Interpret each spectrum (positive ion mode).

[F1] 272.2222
69.0701:8[C5H9+] 81.0700:13[C6H9+] 83.0857:26[C6H11+] 95.0858:20[C7H11+] 97.1013:31[C7H13+] 109.1013:38[C8H13+] 111.1170:17[C8H15+] 112.8960:19 121.1015:27[C9H13+] 135.1167:35[C10H15+] 191.1801:51[C14H23+ loss of CH7NO3] 209.1903:100[C14H25O+ loss of CH5NO2] 226.2164:7[C14H28NO+ loss of CH2O2] 254.2122:15[C15H28NO2+ loss of H2O]
Call: The ion is C15H30NO3+. Retention time: 7.4 min.

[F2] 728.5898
71.0854:22[C5H11+] 73.0647:9[C4H9O+] 82.8691:7 85.1011:13[C6H13+] 89.0598:100 133.0861:58 154.0254:6 177.1119:24 180.2224:6 212.0767:57[C6H14NO7+] 304.3551:11 511.7174:6 511.8171:6 708.8736:6
Call: The ion is C38H82NO11+. Class: Organooxygen compounds. Retention time: 7.4 min.

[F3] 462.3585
231.1387:18[C15H19O2+] 233.1172:31[C14H17O3+] 257.1899:14[C18H25O+] 287.2005:90[C19H27O2+] 289.1799:100[C18H25O3+] 312.2978:7 313.2535:10[C22H33O+] 333.2069:58[C20H29O4+] 343.2635:39[C23H35O2+] 389.2686:11[C24H37O4+ loss of C4H11N]
Call: Ion C28H48NO4+, likely [M+NH4]+ of C28H44O4; structure open. Class: Benzene and substituted derivatives. Retention time: 7.4 min.

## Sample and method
Source: Komagataella phaffii
MS platform: Q Exactive HF
Study design: Lipidomics of the yeast Komagataella phaffii was used as a benchmark material to validate lipid class quantification. Six replicate data-dependent runs were acquired with two-dimensional HILIC and reverse-phase LC-MS/MS in positive ion mode. There are no experimental groups to compare.
This injection: method: 2D HILIC-RP LC-MS/MS, positive mode, Q Exactive HF, data-dependent; material: yeast cells lipid extract
Data set: Komagataella phaffii lipids 2D RP HILIC
